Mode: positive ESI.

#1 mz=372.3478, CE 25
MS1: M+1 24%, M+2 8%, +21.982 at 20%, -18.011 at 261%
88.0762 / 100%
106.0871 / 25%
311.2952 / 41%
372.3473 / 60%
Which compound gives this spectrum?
Ion C22H46NO3+, likely [M+H]+ of C22H45NO3; structure open. Estimated probability 0.99. Retention 2.7 min.
Candidates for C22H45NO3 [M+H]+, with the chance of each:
- 0.28 N,N-bis(2-hydroxyethyl)octadecanamide, CCCCCCCCCCCCCCCCCC(=O)N(CCO)CCO
- 0.24 2-(2-hydroxyethylamino)ethyl octadecanoate, CCCCCCCCCCCCCCCCCC(=O)OCCNCCO
- 0.48 something else
Annotated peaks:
- 372.3473 C22H46NO3+ precursor
- 311.2952 C20H39O2+ (C2H7NO lost)
- 106.0871 C4H12NO2+
- 88.0762 C4H10NO+

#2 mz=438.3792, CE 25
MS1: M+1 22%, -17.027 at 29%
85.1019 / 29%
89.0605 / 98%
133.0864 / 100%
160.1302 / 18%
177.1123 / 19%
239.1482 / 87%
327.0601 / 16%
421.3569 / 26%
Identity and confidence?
Ion C23H52NO6+, likely [M+NH4]+ of C23H48O6; structure open. Class: Organooxygen compounds. Estimated probability 0.96. Retention 1.9 min.
Candidates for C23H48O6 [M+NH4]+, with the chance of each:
- 0.30 2-[2-[2-[2-(2-tridecoxyethoxy)ethoxy]ethoxy]ethoxy]ethanol, CCCCCCCCCCCCCOCCOCCOCCOCCOCCO
- 0.70 something else
Annotated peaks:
- 85.1019 C6H13+

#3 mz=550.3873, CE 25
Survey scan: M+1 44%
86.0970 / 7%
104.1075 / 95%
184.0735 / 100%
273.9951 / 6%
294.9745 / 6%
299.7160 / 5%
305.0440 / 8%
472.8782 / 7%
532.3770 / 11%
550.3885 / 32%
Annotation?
lysophosphatidylcholine; LPC 20:1; C28H56NO7P; [M+H]+. Retention 2.6 min.
Annotated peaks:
- 550.3885 C28H57NO7P+ precursor
- 532.3770 C28H55NO6P+ (H2O lost)
- 184.0735 C5H15NO4P+
- 104.1075 C5H14NO+
- 86.0970 C5H12N+

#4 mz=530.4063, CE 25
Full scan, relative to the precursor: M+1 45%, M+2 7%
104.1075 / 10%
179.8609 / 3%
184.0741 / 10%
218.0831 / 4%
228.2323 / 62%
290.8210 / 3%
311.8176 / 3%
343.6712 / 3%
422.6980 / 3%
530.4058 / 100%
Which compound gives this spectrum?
Unassigned. Retention 2.8 min.

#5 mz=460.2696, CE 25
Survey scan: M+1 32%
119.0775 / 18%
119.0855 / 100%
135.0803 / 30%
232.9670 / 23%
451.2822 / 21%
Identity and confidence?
Not annotated. Retention 2.9 min.

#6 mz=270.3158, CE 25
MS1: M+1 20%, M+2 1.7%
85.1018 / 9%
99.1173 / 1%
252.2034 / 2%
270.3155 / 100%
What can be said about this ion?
Ion formula C18H40N+; adduct and structure open. Estimated probability 1.00. Retention 2.8 min.
Annotated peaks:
- 270.3155 C18H40N+ precursor
- 99.1173 C7H15+ (C11H25N lost)
- 85.1018 C6H13+ (C12H27N lost)

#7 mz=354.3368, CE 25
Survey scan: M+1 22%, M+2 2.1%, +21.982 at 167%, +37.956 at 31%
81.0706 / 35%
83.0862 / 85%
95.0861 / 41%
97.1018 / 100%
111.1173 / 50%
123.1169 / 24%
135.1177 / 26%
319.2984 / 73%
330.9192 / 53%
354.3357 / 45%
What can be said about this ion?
Ion formula C22H44NO2+; adduct and structure open. Estimated probability 0.96. Retention 2.6 min.
Annotated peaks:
- 354.3357 C22H44NO2+ precursor
- 135.1177 C10H15+
- 123.1169 C9H15+
- 111.1173 C8H15+
- 97.1018 C7H13+
- 95.0861 C7H11+
- 83.0862 C6H11+
- 81.0706 C6H9+

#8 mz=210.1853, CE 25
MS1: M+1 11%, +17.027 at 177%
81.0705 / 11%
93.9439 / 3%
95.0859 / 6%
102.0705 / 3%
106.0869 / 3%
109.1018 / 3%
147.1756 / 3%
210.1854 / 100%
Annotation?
Ion formula C13H24NO+; adduct and structure open. Estimated probability 0.98. Retention 2.9 min.
Annotated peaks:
- 210.1854 C13H24NO+ precursor
- 109.1018 C8H13+ (C5H11NO lost)
- 95.0859 C7H11+ (C6H13NO lost)
- 81.0705 C6H9+ (C7H15NO lost)

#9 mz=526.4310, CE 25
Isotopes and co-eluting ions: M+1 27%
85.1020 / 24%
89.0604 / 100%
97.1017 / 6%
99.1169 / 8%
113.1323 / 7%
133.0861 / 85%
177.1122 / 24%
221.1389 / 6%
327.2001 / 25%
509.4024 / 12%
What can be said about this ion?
Ion C27H60NO8+, likely [M+NH4]+ of C27H56O8; structure open. Class: Organooxygen compounds. Estimated probability 0.96. Retention 1.8 min.
Candidates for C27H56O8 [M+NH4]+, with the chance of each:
- 0.19 CCCCCCCCCCCCCOCCOCCOCCOCCOCCOCCOCCO
- 0.10 CCCCCCCCCCCC(C)OCCOCCOCCOCCOCCOCCOCCO (in silico)
- 0.71 something else
Annotated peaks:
- 113.1323 C8H17+
- 99.1169 C7H15+
- 97.1017 C7H13+
- 85.1020 C6H13+

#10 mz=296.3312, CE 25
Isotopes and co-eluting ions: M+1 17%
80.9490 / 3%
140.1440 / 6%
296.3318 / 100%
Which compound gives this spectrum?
Ion formula C20H42N+; adduct and structure open. Possibly formed in the source. Estimated probability 0.95. Retention 2.1 min.
Annotated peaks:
- 296.3318 C20H42N+ precursor
- 140.1440 C9H18N+ (C11H24 lost)

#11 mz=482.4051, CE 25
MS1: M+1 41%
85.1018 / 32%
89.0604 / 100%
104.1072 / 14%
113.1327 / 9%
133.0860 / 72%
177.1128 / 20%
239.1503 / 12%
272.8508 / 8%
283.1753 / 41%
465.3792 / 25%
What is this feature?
Ion C25H56NO7+, likely [M+NH4]+ of C25H52O7; structure open. Estimated probability 0.96. Retention 1.8 min.
Candidates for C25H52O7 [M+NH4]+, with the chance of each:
- 0.30 CCCCCCCCCCCCCOCCOCCOCCOCCOCCOCCO
- 0.09 CC(C)CCCCCCCCCCOCCOCCOCCOCCOCCOCCO
- 0.61 something else
Annotated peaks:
- 239.1503 C10H23O6+
- 113.1327 C8H17+
- 85.1018 C6H13+

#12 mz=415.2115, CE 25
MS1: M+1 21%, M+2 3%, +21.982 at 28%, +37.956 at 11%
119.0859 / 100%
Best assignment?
Ion formula C24H31O6+; adduct and structure open. Estimated probability 0.92. Retention 3.2 min.
Candidates, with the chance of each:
- 0.30 Schizandrin, COc1cc2c(c(OC)c1OC)-c1c(cc(OC)c(OC)c1OC)CC(C)(O)C(C)C2 as [M+H-H2O]+
- 0.07 Dimethyldibenzylidene sorbitol, Cc1ccc(C2OC3COC(c4ccc(C)c(C)c4)OC3C(C(O)CO)O2)cc1C as [M+H]+
- 0.04 CCc1ccc(C2OC3COC(c4ccc(CC)cc4)OC3C(C(O)CO)O2)cc1 as [M+H]+
- 0.59 something else
Annotated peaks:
- 119.0859 C9H11+

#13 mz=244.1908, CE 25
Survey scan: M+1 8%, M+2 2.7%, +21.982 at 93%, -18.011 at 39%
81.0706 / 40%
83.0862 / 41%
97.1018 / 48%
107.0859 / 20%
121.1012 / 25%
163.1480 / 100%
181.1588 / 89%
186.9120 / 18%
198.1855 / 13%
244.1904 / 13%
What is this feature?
Ion formula C13H26NO3+; adduct and structure open. Estimated probability 1.00. Retention 3.1 min.
Annotated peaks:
- 244.1904 C13H26NO3+ precursor
- 198.1855 C12H24NO+ (CH2O2 lost)
- 181.1588 C12H21O+ (CH5NO2 lost)
- 163.1480 C12H19+ (CH7NO3 lost)
- 121.1012 C9H13+ (C4H13NO3 lost)
- 107.0859 C8H11+ (C5H15NO3 lost)
- 97.1018 C7H13+ (C6H13NO3 lost)
- 83.0862 C6H11+ (C7H15NO3 lost)
- 81.0706 C6H9+ (C7H17NO3 lost)

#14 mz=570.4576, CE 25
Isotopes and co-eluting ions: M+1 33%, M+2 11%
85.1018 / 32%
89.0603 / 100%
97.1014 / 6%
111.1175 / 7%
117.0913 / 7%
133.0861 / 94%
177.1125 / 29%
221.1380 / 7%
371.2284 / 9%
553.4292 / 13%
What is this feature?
Ion C29H64NO9+, likely [M+NH4]+ of C29H60O9; structure open. Estimated probability 0.92. Retention 1.8 min.
Candidates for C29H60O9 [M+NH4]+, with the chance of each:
- 0.26 CCCCCCCCCCCC(C)OCCOCCOCCOCCOCCOCCOCCOCCO
- 0.14 CCCCCCCCCCCCCOCCOCCOCCOCCOCCOCCOCCOCCO
- 0.04 CCCCCCCCCCC(CC)OCCOCCOCCOCCOCCOCCOCCOCCO (in silico)
- 0.03 CCCCCCC(CCCCCC)OCCOCCOCCOCCOCCOCCOCCOCCO (in silico)
- 0.53 something else
Annotated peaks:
- 371.2284 C16H35O9+ (C13H29N lost)
- 177.1125 C8H17O4+
- 133.0861 C6H13O3+
- 117.0913 C6H13O2+
- 111.1175 C8H15+
- 97.1014 C7H13+
- 89.0603 C4H9O2+
- 85.1018 C6H13+

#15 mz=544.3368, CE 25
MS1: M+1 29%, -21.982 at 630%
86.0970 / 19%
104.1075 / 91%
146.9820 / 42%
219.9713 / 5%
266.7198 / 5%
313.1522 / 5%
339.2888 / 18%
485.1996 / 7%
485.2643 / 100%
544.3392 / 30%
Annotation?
[M+Na]+ of LPC 18:1, C26H52NO7P; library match, given at the level the spectrum supports. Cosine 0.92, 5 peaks. Retention 1.8 min.
Annotated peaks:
- 544.3392 C26H52NNaO7P+ precursor
- 339.2888 C19H40NaO3+
- 146.9820 C2H5NaO4P+
- 104.1075 C5H14NO+
- 86.0970 C5H12N+

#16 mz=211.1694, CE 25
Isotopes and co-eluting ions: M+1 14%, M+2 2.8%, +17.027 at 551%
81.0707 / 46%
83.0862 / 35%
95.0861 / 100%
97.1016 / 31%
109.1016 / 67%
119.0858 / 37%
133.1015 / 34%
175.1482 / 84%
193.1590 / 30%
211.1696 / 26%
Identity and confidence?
Ion formula C13H23O2+; adduct and structure open. Estimated probability 1.00. Retention 2.8 min.
Annotated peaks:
- 211.1696 C13H23O2+ precursor
- 193.1590 C13H21O+ (H2O lost)
- 175.1482 C13H19+ (2 H2O lost)
- 133.1015 C10H13+ (C3H10O2 lost)
- 109.1016 C8H13+ (C5H10O2 lost)
- 97.1016 C7H13+ (C6H10O2 lost)
- 95.0861 C7H11+ (C6H12O2 lost)
- 83.0862 C6H11+ (C7H12O2 lost)
- 81.0707 C6H9+ (C7H14O2 lost)

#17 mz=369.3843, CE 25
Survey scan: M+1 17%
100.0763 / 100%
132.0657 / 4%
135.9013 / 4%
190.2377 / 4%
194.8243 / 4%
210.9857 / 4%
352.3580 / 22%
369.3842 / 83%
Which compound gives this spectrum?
Ion formula C23H49N2O+; adduct and structure open. Estimated probability 0.98. Retention 2.6 min.
Candidates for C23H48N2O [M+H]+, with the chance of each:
- 0.09 N-[2-[heptadecyl(methyl)amino]ethyl]-N-methylacetamide, CCCCCCCCCCCCCCCCCN(C)CCN(C)C(C)=O
- 0.04 4-amino-N-octadecylpentanamide, CCCCCCCCCCCCCCCCCCNC(=O)CCC(C)N
- 0.87 something else
Annotated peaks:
- 369.3842 C23H49N2O+ precursor
- 352.3580 C23H46NO+ (NH3 lost)
- 100.0763 C5H10NO+

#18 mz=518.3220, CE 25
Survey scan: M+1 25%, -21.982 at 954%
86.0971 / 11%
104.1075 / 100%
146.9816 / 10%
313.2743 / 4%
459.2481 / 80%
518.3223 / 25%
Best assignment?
Lipid LPC 16:0 (C24H50NO7P, [M+Na]+), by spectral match. Branching and the place of the chain on the backbone are not determined. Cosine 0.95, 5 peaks. Retention 1.8 min.
Annotated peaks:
- 518.3223 C24H50NNaO7P+ precursor
- 313.2743 C19H37O3+
- 146.9816 C2H5NaO4P+
- 104.1075 C5H14NO+
- 86.0971 C5H12N+

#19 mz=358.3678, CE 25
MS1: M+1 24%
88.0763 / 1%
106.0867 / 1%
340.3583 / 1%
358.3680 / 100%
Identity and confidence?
Ion formula C22H48NO2+; adduct and structure open. Estimated probability 1.00. Retention 2.4 min.
Annotated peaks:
- 358.3680 C22H48NO2+ precursor
- 340.3583 C22H46NO+ (H2O lost)

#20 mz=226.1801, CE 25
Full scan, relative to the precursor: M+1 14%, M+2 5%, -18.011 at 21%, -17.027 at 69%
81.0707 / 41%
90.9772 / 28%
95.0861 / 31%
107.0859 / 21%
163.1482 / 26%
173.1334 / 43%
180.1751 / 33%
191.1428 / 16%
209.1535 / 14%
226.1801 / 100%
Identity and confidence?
Ion formula C13H24NO2+; adduct and structure open. Estimated probability 0.99. Retention 2.9 min.
Annotated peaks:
- 226.1801 C13H24NO2+ precursor
- 180.1751 C12H22N+ (CH2O2 lost)
- 173.1334 C13H17+ (2 H2O + NH3 lost)
- 163.1482 C12H19+ (CH5NO2 lost)
- 107.0859 C8H11+ (C5H13NO2 lost)
- 95.0861 C7H11+ (C6H13NO2 lost)
- 81.0707 C6H9+ (C7H15NO2 lost)

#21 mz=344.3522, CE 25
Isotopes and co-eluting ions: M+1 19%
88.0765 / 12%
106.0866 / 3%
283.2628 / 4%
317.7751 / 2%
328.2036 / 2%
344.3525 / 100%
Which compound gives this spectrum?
Ion formula C21H46NO2+; adduct and structure open. Estimated probability 0.99. Retention 2.0 min.

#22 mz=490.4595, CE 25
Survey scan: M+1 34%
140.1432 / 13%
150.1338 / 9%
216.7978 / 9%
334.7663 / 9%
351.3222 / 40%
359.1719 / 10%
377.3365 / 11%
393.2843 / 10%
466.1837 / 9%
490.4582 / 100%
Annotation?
Not annotated. Retention 2.6 min.

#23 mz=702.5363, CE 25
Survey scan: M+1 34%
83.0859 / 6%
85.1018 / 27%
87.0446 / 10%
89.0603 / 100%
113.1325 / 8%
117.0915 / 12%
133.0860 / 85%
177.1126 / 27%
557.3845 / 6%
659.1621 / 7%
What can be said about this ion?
Ion C35H76NO12+, likely [M+NH4]+ of C35H72O12; structure open. Estimated probability 0.91. Retention 1.7 min.
Candidates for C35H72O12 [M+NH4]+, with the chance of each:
- 0.30 CCCCCCCCCCCCCOCCOCCOCCOCCOCCOCCOCCOCCOCCOCCOCCO
- 0.08 CC(C)CCCCCCCCCCOCCOCCOCCOCCOCCOCCOCCOCCOCCOCCOCCO
- 0.62 something else
Annotated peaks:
- 177.1126 C8H17O4+
- 133.0860 C6H13O3+
- 117.0915 C6H13O2+
- 113.1325 C8H17+
- 89.0603 C4H9O2+
- 87.0446 C4H7O2+
- 85.1018 C6H13+
- 83.0859 C6H11+

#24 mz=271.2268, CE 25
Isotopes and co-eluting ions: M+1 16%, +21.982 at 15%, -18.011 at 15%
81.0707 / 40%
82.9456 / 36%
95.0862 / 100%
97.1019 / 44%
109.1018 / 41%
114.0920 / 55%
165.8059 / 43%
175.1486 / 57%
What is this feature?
Ion formula C16H31O3+; adduct and structure open. Estimated probability 0.99. Retention 2.8 min.
Annotated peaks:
- 175.1486 C13H19+ (C3H12O3 lost)
- 109.1018 C8H13+ (C8H18O3 lost)
- 97.1019 C7H13+ (C9H18O3 lost)
- 95.0862 C7H11+ (C9H20O3 lost)
- 81.0707 C6H9+ (C10H22O3 lost)

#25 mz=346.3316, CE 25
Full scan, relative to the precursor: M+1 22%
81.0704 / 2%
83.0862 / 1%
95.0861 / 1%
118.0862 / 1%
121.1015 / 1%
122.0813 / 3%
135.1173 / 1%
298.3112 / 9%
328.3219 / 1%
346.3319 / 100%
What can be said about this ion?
Ion formula C20H44NO3+; adduct and structure open. Estimated probability 0.94. Retention 1.9 min.
Annotated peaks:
- 346.3319 C20H44NO3+ precursor
- 328.3219 C20H42NO2+ (H2O lost)
- 298.3112 C19H40NO+ (CH4O2 lost)
- 135.1173 C10H15+
- 122.0813 C4H12NO3+
- 121.1015 C9H13+
- 118.0862 C5H12NO2+
- 95.0861 C7H11+
- 83.0862 C6H11+
- 81.0704 C6H9+

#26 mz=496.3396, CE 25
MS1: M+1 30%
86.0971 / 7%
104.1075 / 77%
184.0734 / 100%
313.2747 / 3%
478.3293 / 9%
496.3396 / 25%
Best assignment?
Fragments are those of a lysophosphatidylcholine. Mass fits LPC 16:0, C24H50NO7P, as [M+H]+. Branching and the place of the chain on the backbone are not determined. Retention 1.7 min.
Annotated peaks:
- 496.3396 C24H51NO7P+ precursor
- 184.0734 C5H15NO4P+
- 104.1075 C5H14NO+
- 86.0971 C5H12N+

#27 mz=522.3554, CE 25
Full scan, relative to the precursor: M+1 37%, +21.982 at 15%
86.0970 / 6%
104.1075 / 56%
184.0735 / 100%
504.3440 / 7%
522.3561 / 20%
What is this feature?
LPC 18:1, C26H52NO7P, [M+H]+; lysophosphatidylcholine by its class-specific fragments. Double-bond position and branching are not determined. Retention 1.9 min.
Annotated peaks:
- 522.3561 C26H53NO7P+ precursor
- 184.0735 C5H15NO4P+
- 104.1075 C5H14NO+
- 86.0970 C5H12N+

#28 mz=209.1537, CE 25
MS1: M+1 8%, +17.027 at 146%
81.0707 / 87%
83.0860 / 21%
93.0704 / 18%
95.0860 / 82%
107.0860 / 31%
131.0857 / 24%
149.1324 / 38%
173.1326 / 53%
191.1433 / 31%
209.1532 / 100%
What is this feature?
Ion formula C13H21O2+; adduct and structure open. Estimated probability 0.99. Retention 2.9 min.
Annotated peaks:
- 209.1532 C13H21O2+ precursor
- 191.1433 C13H19O+ (H2O lost)
- 173.1326 C13H17+ (2 H2O lost)
- 149.1324 C11H17+ (C2H4O2 lost)
- 131.0857 C10H11+ (C3H10O2 lost)
- 107.0860 C8H11+ (C5H10O2 lost)
- 95.0860 C7H11+ (C6H10O2 lost)
- 93.0704 C7H9+ (C6H12O2 lost)
- 83.0860 C6H11+ (C7H10O2 lost)
- 81.0707 C6H9+ (C7H12O2 lost)

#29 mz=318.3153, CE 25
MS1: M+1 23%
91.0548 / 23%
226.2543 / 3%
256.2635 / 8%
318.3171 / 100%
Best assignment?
Ion formula C22H40N+; adduct and structure open. Estimated probability 0.97. Retention 1.7 min.
Candidates, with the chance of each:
- 0.30 Benzalkonium, CCCCCCCCCCCCC[N+](C)(C)Cc1ccccc1 as [M]+
- 0.08 CCCCCCCCCCCCCNC(C)Cc1ccccc1 as [M+H]+
- 0.08 N-benzylpentadecan-1-amine, CCCCCCCCCCCCCCCNCc1ccccc1 as [M+H]+ (in silico)
- 0.54 something else
Annotated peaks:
- 318.3171 C22H40N+ precursor
- 226.2543 C15H32N+ (C7H8 lost)
- 91.0548 C7H7+

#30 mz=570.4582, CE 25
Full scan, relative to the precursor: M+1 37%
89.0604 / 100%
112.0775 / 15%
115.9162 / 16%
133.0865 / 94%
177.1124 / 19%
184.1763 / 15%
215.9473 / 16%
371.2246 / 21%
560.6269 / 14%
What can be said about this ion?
Ion C29H64NO9+, likely [M+NH4]+ of C29H60O9; structure open. Estimated probability 0.92. Retention 2.1 min.
Candidates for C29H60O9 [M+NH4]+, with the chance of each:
- 0.26 CCCCCCCCCCCC(C)OCCOCCOCCOCCOCCOCCOCCOCCO
- 0.14 CCCCCCCCCCCCCOCCOCCOCCOCCOCCOCCOCCOCCO
- 0.04 CCCCCCCCCCC(CC)OCCOCCOCCOCCOCCOCCOCCOCCO (in silico)
- 0.03 CCCCCCC(CCCCCC)OCCOCCOCCOCCOCCOCCOCCOCCO (in silico)
- 0.53 something else
Annotated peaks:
- 177.1124 C8H17O4+
- 133.0865 C6H13O3+
- 89.0604 C4H9O2+

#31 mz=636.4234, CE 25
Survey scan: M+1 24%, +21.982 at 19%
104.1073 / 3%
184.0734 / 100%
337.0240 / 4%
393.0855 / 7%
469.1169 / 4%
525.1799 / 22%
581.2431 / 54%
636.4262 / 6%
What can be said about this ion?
No annotation. Retention 1.9 min.

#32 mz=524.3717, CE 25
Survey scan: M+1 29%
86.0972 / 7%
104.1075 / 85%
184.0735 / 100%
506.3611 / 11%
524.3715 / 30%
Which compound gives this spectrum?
LPC 18:0, C26H54NO7P, [M+H]+; lysophosphatidylcholine by its class-specific fragments. The spectrum gives chain length, not branching or attachment site. Retention 2.6 min.
Annotated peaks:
- 524.3715 C26H55NO7P+ precursor
- 184.0735 C5H15NO4P+
- 104.1075 C5H14NO+
- 86.0972 C5H12N+

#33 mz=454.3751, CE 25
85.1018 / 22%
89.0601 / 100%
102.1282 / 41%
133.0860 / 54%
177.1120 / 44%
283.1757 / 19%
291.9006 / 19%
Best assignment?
Ion formula C23H52NO7+; adduct and structure open. Class: Organooxygen compounds. Estimated probability 0.98. Retention 1.6 min.
Annotated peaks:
- 283.1757 C12H27O7+ (C11H25N lost)
- 177.1120 C8H17O4+
- 133.0860 C6H13O3+
- 89.0601 C4H9O2+
- 85.1018 C6H13+

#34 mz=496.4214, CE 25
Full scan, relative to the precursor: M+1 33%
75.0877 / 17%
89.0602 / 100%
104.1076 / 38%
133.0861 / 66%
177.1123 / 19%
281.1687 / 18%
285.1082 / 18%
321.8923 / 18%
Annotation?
Ion formula C26H58NO7+; adduct and structure open. Estimated probability 0.99. Retention 2.6 min.

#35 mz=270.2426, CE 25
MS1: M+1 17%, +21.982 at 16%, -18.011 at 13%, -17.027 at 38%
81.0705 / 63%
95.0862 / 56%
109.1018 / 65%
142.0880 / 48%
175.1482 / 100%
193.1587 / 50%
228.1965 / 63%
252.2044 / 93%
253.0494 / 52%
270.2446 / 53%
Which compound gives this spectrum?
Ion formula C16H32NO2+; adduct and structure open. Estimated probability 0.98. Retention 3.2 min.
Annotated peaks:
- 270.2446 C16H32NO2+ precursor
- 228.1965 C13H26NO2+ (C3H6 lost)
- 193.1587 C13H21O+ (C3H11NO lost)
- 175.1482 C13H19+ (C3H13NO2 lost)
- 109.1018 C8H13+ (C8H19NO2 lost)
- 95.0862 C7H11+ (C9H21NO2 lost)
- 81.0705 C6H9+ (C10H23NO2 lost)

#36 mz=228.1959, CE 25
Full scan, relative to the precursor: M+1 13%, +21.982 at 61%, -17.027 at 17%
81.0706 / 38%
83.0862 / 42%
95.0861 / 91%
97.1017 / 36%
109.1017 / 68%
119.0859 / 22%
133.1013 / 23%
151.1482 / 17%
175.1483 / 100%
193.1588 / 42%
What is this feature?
Ion formula C13H26NO2+; adduct and structure open. Estimated probability 1.00. Retention 2.9 min.
Annotated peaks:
- 193.1588 C13H21O+ (H2O + NH3 lost)
- 175.1483 C13H19+ (2 H2O + NH3 lost)
- 151.1482 C11H19+ (C2H7NO2 lost)
- 133.1013 C10H13+ (C3H13NO2 lost)
- 119.0859 C9H11+ (C4H15NO2 lost)
- 109.1017 C8H13+ (C5H13NO2 lost)
- 97.1017 C7H13+ (C6H13NO2 lost)
- 95.0861 C7H11+ (C6H15NO2 lost)
- 83.0862 C6H11+ (C7H15NO2 lost)
- 81.0706 C6H9+ (C7H17NO2 lost)

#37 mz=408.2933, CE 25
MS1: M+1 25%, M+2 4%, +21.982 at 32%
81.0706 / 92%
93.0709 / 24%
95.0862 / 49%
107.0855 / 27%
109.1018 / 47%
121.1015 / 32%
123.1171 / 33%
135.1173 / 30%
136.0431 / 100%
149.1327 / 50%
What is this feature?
Ion C24H42NO2S+, likely [M+H]+ of C24H41NO2S; structure open. Estimated probability 0.97. Retention 2.5 min.
Candidates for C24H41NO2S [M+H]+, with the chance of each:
- 0.37 COC(=O)C(N)CSCC=C(C)CCC=C(C)CCC=C(C)CCC=C(C)C
- 0.04 COC(=O)C(CS)NCC=C(C)CCC=C(C)CCC=C(C)CCC=C(C)C
- 0.03 COC(=O)C(N)CSC(C=C(C)CCC=C(C)C)CC=C(C)CCC=C(C)C
- 0.56 something else
Annotated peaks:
- 149.1327 C11H17+
- 136.0431 C4H10NO2S+
- 135.1173 C10H15+
- 123.1171 C9H15+
- 121.1015 C9H13+
- 109.1018 C8H13+
- 107.0855 C8H11+
- 95.0862 C7H11+
- 93.0709 C7H9+
- 81.0706 C6H9+

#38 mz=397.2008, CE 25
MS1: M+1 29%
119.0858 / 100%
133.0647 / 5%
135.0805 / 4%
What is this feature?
Ion formula C24H29O5+; adduct and structure open. Estimated probability 0.96. Retention 1.8 min.
Candidates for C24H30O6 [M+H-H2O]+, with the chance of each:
- 0.21 Dimethyldibenzylidene sorbitol, Cc1ccc(C2OC3COC(c4ccc(C)c(C)c4)OC3C(C(O)CO)O2)cc1C
- 0.07 Cc1ccc(C)c(C2OC3COC(c4cc(C)ccc4C)OC3C(C(O)CO)O2)c1
- 0.72 something else
Annotated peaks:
- 135.0805 C9H11O+
- 133.0647 C9H9O+
- 119.0858 C9H11+

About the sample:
Species: Homo sapiens
Instrument: Thermo Q Exactive Orbitrap
This injection: medium: DMEM with 10% fetal bovine serum; method: positive ion mode; strain: RCC4; extract: methanol-chloroform lipid extraction; material: renal cancer cells; genotype: STBD1 knockdown (shSTBD1)
Study: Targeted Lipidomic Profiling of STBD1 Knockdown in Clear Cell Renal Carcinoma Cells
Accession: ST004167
